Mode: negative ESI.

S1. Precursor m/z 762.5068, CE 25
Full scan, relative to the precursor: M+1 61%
327.2323 <100.0%> = C22H31O2-
255.2327 <90.9%> = C16H31O2-
762.5030 <58.2%> = precursor
283.2420 <40.0%> = C21H31-
452.2771 <22.9%> = C21H43NO7P-
230.1353 <8.1%>
140.0106 <6.7%>
424.4547 <4.9%>
607.4135 <4.6%> = C35H60O6P-
540.1850 <4.5%>
Assignment: PE 16:0_22:6, C43H74NO8P, [M-H]-; phosphatidylethanolamine by its class-specific fragments. tR 12.6 min.

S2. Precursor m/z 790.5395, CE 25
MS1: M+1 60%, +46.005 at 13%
327.2331 <100.0%> = C22H31O2-
790.5358 <72.6%> = precursor
283.2694 <57.1%>
301.2246 <16.7%>
480.3109 <15.3%> = C30H42NO4-
255.2333 <12.0%> = C16H31O2-
283.2363 <11.2%>
266.2109 <4.6%>
101.9336 <4.2%>
168.0349 <4.1%>
Assignment: Ion C45H77NO8P-, likely [M-H]- of C45H78NO8P; structure open. Likely class: Glycerophospholipids. Confidence 0.97. tR 12.6 min.

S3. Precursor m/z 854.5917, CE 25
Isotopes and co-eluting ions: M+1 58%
303.2329 <100.0%> = C20H31O2-
808.6690 <68.3%>
794.5739 <66.0%>
646.6155 <61.6%> = C42H80NO3-
283.2642 <36.5%> = C18H35O2-
89.0236 <15.0%> = C3H5O3-
101.0234 <14.8%> = C4H5O3-
301.2246 <14.1%>
508.3425 <11.8%>
113.0237 <7.6%> = C5H5O3-
179.0565 <7.4%> = C6H11O6-
119.0343 <6.6%> = C4H7O4-
259.2437 <6.1%> = C19H31-
168.0423 <5.7%> = C4H11NO4P-
786.6490 <4.6%>
143.0333 <4.4%>
200.2356 <4.2%>
687.2721 <4.1%>
Assignment: [M+HCOO]- of PC 18:0_20:4, C46H84NO8P (rule-based lipid annotation). tR 12.6 min.

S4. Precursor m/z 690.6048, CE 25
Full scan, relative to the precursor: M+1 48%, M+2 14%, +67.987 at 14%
644.5993 <100.0%> = C42H78NO3-
388.3574 <11.8%> = C26H46NO-
614.5861 <6.8%> = C41H76NO2-
390.3718 <6.0%>
612.5744 <3.0%>
237.2226 <3.0%>
363.3274 <2.6%>
263.2370 <2.5%>
596.5772 <2.3%>
261.2236 <2.2%>
Assignment: Composition C43H80NO5-; not identified further. Confidence 1.00. tR 12.6 min.

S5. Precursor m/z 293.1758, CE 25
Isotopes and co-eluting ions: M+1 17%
236.1051 <100.0%> = C13H16O4-•
221.1543 <76.0%> = C14H21O2-
293.1770 <38.5%> = precursor
220.1466 <17.5%> = C14H20O2-•
193.1587 <11.5%> = C13H21O-
249.1858 <7.7%> = C16H25O2-
221.1794 <2.6%>
Assignment: Composition C17H25O4-; not identified further. Confidence 1.00. tR 12.6 min.

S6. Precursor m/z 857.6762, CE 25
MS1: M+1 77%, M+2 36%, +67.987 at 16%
797.6547 <100.0%> = C46H90N2O6P-
168.0422 <10.3%> = C4H11NO4P-
811.6846 <9.6%>
649.6332 <8.4%>
78.9577 <2.4%>
Assignment: SM 42:2;O2, C47H93N2O6P, [M+HCOO]-; sphingomyelin by its class-specific fragments. Only the total of carbons and double bonds is known. tR 12.7 min.

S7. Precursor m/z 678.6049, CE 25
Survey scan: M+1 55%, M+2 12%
632.5994 <100.0%> = C41H78NO3-
390.3745 <12.0%> = C26H48NO-
301.2241 <6.8%>
602.5874 <5.0%> = C40H76NO2-
376.3580 <4.9%> = C25H46NO-
600.5743 <3.8%>
365.3418 <2.6%>
347.3326 <2.5%>
263.2386 <2.3%>
364.3592 <2.1%>
Assignment: Composition C42H80NO5-; not identified further. Confidence 1.00. tR 12.7 min.

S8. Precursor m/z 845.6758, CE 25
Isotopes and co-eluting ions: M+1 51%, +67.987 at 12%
785.6538 <100.0%> = C45H90N2O6P-
168.0423 <9.0%> = C4H11NO4P-
78.9578 <2.3%>
Assignment: Ion C47H94N2O8P-, likely [M+HCOO]- of C46H93N2O6P; structure open. Confidence 0.91. tR 12.7 min.

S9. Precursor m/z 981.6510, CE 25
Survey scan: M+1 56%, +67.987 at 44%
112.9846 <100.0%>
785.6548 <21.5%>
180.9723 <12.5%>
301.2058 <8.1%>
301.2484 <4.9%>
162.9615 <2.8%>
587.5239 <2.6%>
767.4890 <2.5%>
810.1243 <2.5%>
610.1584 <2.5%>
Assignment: Not annotated. tR 12.7 min.

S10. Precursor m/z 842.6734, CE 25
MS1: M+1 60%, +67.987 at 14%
796.6671 <100.0%> = C47H90NO8-
634.6147 <78.0%> = C41H80NO3-
101.0234 <19.8%> = C4H5O3-
89.0231 <15.9%>
119.0339 <14.7%> = C4H7O4-
113.0235 <11.9%> = C5H5O3-
208.0639 <7.5%>
179.0554 <7.1%> = C6H11O6-
143.0339 <4.1%> = C6H7O4-
161.0447 <3.7%>
353.3420 <3.0%>
378.3741 <2.9%>
301.2058 <2.8%>
301.2392 <2.8%>
604.6013 <2.7%>
352.3574 <2.5%>
728.5238 <2.5%>
131.0335 <2.3%>
Assignment: Composition C48H92NO10-; not identified further. Confidence 0.99. tR 12.7 min.

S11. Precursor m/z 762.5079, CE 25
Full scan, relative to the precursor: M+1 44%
327.2330 <100.0%> = C22H31O2-
255.2323 <70.5%> = C16H31O2-
762.5066 <48.5%> = precursor
283.2423 <40.6%> = C21H31-
112.9844 <24.0%>
126.9039 <21.5%>
129.0182 <20.3%> = C5H5O4-
452.2770 <14.9%> = C21H43NO7P-
301.2039 <10.8%> = C19H27NO2-•
301.2426 <9.7%>
129.0547 <8.8%> = C6H9O3-
229.1963 <7.2%> = C17H25-
140.0102 <6.3%>
448.4048 <5.9%>
162.8401 <5.1%>
541.9446 <5.0%>
128.0341 <4.6%>
242.7466 <4.4%>
Assignment: Fragments are those of a phosphatidylethanolamine. Mass fits PE 16:0_22:6, C43H74NO8P, as [M-H]-. tR 12.7 min.

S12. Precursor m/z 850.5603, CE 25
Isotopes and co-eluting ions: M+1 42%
790.5378 <100.0%> = C45H77NO8P-
327.2324 <94.7%> = C22H31O2-
255.2325 <60.3%> = C16H31O2-
283.2425 <37.1%> = C21H31-
480.3081 <14.4%> = C23H47NO7P-
305.2486 <11.9%> = C20H33O2-
790.6796 <11.8%>
327.2715 <10.7%>
303.2334 <10.3%> = C20H31O2-
230.1459 <8.0%>
176.9568 <7.9%>
334.2307 <6.4%>
125.8735 <6.3%>
Assignment: Level 3: PC 16:0_22:6 | C46H80NO8P | [M+HCOO]-. tR 12.7 min.

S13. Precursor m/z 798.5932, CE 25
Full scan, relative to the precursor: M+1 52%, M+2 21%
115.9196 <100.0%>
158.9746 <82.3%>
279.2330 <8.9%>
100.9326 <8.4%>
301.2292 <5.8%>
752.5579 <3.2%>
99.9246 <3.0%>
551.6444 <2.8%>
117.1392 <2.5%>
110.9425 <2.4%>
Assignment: Not annotated. tR 12.7 min.

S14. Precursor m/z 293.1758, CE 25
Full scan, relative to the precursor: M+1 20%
236.1051 <100.0%> = C13H16O4-•
221.1543 <74.0%> = C14H21O2-
293.1765 <44.3%> = precursor
220.1464 <18.0%> = C14H20O2-•
193.1594 <10.9%> = C13H21O-
249.1855 <7.4%> = C16H25O2-
236.0775 <2.8%>
236.1331 <2.4%>
Assignment: Composition C17H25O4-; not identified further. Confidence 1.00. tR 12.8 min.

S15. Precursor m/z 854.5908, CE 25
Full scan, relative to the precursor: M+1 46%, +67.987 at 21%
303.2327 <100.0%> = C20H31O2-
794.5692 <76.4%> = C45H81NO8P-
283.2647 <40.6%> = C18H35O2-
808.6655 <16.9%>
646.6158 <9.0%>
508.3311 <8.1%>
786.6320 <5.1%>
281.2476 <4.7%> = C18H33O2-
115.9196 <4.3%>
168.0448 <4.3%> = C11H6NO-
280.2671 <4.2%>
119.0339 <4.0%> = C4H7O4-
185.8298 <3.9%>
94.1211 <3.5%>
Assignment: Fragments are those of a phosphatidylcholine. Mass fits PC 18:0_20:4, C46H84NO8P, as [M+HCOO]-. tR 12.8 min.

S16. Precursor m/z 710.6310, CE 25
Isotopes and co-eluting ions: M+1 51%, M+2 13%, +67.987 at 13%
664.6249 <100.0%> = C42H82NO4-
408.3847 <15.6%> = C26H50NO2-
365.3422 <14.0%> = C24H45O2-
420.3845 <5.6%> = C27H50NO2-
267.2329 <4.1%> = C17H31O2-
406.3690 <2.3%>
316.2848 <2.2%>
646.6137 <2.1%>
Assignment: Composition C43H84NO6-; not identified further. Confidence 1.00. tR 12.8 min.

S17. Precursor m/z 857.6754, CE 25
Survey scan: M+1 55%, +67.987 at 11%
797.6550 <100.0%> = C46H90N2O6P-
168.0423 <9.1%> = C4H11NO4P-
Assignment: Fragments are those of a sphingomyelin. Mass fits SM 42:2;O2, C47H93N2O6P, as [M+HCOO]-. Sum composition; the individual chains are not resolved. tR 12.8 min.

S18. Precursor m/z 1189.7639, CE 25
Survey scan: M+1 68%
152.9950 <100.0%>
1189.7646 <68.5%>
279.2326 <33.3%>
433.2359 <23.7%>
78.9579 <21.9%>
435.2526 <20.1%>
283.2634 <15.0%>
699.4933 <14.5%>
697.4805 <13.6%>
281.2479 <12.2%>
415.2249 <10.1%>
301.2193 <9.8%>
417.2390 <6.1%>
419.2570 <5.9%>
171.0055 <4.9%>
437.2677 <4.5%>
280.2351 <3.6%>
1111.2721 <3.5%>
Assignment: Unknown. tR 12.8 min.

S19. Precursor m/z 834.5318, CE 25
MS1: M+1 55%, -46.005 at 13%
283.2645 <100.0%> = C18H35O2-
303.2326 <64.7%> = C20H31O2-
419.2569 <54.1%> = C21H40O6P-
747.4970 <41.6%> = C43H72O8P-
774.6582 <37.0%>
766.5333 <26.3%>
304.2356 <25.3%>
152.9946 <19.3%>
305.2397 <16.6%>
437.2654 <15.6%>
327.2322 <13.0%> = C22H31O2-
78.9579 <10.4%>
168.0439 <8.4%> = C4H11NO4P-
548.3936 <8.3%> = C32H54NO6-
357.2813 <7.0%>
Assignment: Head-group and chain ions give phosphatidylserine: PS 18:0_22:6, C46H78NO10P, [M-H]-. tR 12.8 min.

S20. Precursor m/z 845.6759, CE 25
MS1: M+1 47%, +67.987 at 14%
785.6542 <100.0%> = C45H90N2O6P-
168.0424 <9.1%> = C4H11NO4P-
78.9579 <2.2%>
Assignment: Ion C47H94N2O8P-, likely [M+HCOO]- of C46H93N2O6P; structure open. Confidence 0.91. tR 12.8 min.

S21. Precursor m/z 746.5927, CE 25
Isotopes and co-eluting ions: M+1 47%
112.9845 <100.0%> = C2H2NaO4-
139.0061 <15.9%>
96.9588 <3.2%>
301.2215 <2.9%>
80.9157 <2.6%>
283.2640 <2.2%>
Assignment: Composition C43H81NNaO7-; not identified further. This ion alone may not settle the call. Confidence 0.95. tR 12.8 min.

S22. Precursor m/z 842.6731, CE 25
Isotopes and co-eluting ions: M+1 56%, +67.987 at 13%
796.6675 <100.0%> = C47H90NO8-
634.6149 <73.5%> = C41H80NO3-
101.0233 <22.5%> = C4H5O3-
89.0233 <19.6%>
119.0340 <13.5%> = C4H7O4-
113.0233 <11.9%> = C5H5O3-
179.0555 <6.4%> = C6H11O6-
353.3424 <5.4%> = C23H45O2-
378.3751 <4.8%>
161.0450 <4.0%>
143.0342 <3.8%>
604.6043 <2.2%>
616.6052 <2.1%>
263.2370 <2.0%>
Assignment: Composition C48H92NO10-; not identified further. Confidence 0.99. tR 12.8 min.

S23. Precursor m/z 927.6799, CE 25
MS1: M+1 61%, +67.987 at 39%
112.9846 <100.0%> = C2H2NaO4-
799.6696 <22.0%> = C46H92N2O6P-
301.2295 <5.8%>
Assignment: Composition C49H97N2NaO10P-; not identified further. This ion alone may not settle the call. Confidence 0.93. tR 12.8 min.

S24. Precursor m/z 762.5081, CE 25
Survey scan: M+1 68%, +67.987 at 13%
327.2328 <100.0%> = C22H31O2-
255.2326 <82.6%> = C16H31O2-
762.5093 <50.3%> = precursor
283.2422 <40.4%> = C21H31-
452.2771 <16.6%> = C21H43NO7P-
112.9845 <11.5%>
221.8945 <5.9%>
470.1883 <5.8%>
196.0368 <5.3%>
269.9882 <5.2%>
259.2450 <5.0%>
129.0196 <4.9%> = C5H5O4-
Assignment: PE 16:0_22:6, C43H74NO8P, [M-H]-; phosphatidylethanolamine by its class-specific fragments. tR 12.8 min.

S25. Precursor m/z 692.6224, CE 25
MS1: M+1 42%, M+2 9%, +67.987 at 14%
646.6151 <100.0%> = C42H80NO3-
84.0078 <7.9%>
390.3720 <7.5%>
301.2179 <5.5%> = C20H29O2-
614.5900 <4.2%>
607.5850 <3.1%>
646.7391 <2.8%>
347.3299 <2.3%>
538.9485 <2.2%>
248.1602 <2.1%>
Assignment: Composition C43H82NO5-; not identified further. Confidence 1.00. tR 12.8 min.

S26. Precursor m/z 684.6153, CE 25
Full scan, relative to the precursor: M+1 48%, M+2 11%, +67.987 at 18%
638.6094 <100.0%> = C40H80NO4-
382.3690 <14.2%> = C24H48NO2-
339.3270 <12.2%>
394.3696 <6.0%>
267.2317 <3.5%>
Assignment: [M+HCOO]- of C40H81NO4. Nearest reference: Cer 40:0;O3; the fit is partial. tR 12.8 min.

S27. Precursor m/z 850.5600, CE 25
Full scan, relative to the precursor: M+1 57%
800.6730 <100.0%>
790.5364 <54.5%> = C45H77NO8P-
327.2334 <52.4%> = C22H31O2-
255.2332 <34.3%> = C16H31O2-
283.2437 <21.2%> = C21H31-
790.6804 <18.1%>
168.0427 <10.0%> = C4H11NO4P-
480.3094 <10.0%> = C23H47NO7P-
303.2363 <6.2%>
301.2234 <5.9%>
279.2334 <4.4%> = C18H31O2-
737.5143 <4.2%>
224.9817 <4.1%>
228.9385 <3.9%>
197.0694 <3.5%>
Assignment: Level 3: PC 16:0_22:6 | C46H80NO8P | [M+HCOO]-. tR 12.9 min.

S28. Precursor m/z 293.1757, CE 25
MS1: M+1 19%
236.1050 <100.0%> = C13H16O4-•
221.1542 <75.0%> = C14H21O2-
293.1769 <38.8%> = precursor
220.1461 <17.3%> = C14H20O2-•
193.1588 <9.2%> = C13H21O-
249.1852 <7.4%> = C16H25O2-
221.1793 <2.2%>
236.0772 <2.2%>
Assignment: Composition C17H25O4-; not identified further. Confidence 1.00. tR 12.9 min.

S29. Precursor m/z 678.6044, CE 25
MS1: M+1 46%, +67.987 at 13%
632.5991 <100.0%> = C41H78NO3-
378.3740 <12.0%> = C25H48NO-
602.5852 <4.5%>
600.5735 <3.8%>
261.2216 <3.8%>
235.2069 <3.0%>
394.3698 <3.0%>
352.3599 <2.8%>
353.3428 <2.6%>
390.3752 <2.5%>
335.3307 <2.4%>
Assignment: Composition C42H80NO5-; not identified further. Confidence 1.00. tR 12.9 min.

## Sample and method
MS platform: Thermo Q Exactive Plus Orbitrap
Sample: run type: pooled QC; method: negative mode, reversed phase C18; material: Liver; chromatography: Reversed phase; ACQUITY UPLC CSH C18 (100 x 2.1mm,1.7um)
Project: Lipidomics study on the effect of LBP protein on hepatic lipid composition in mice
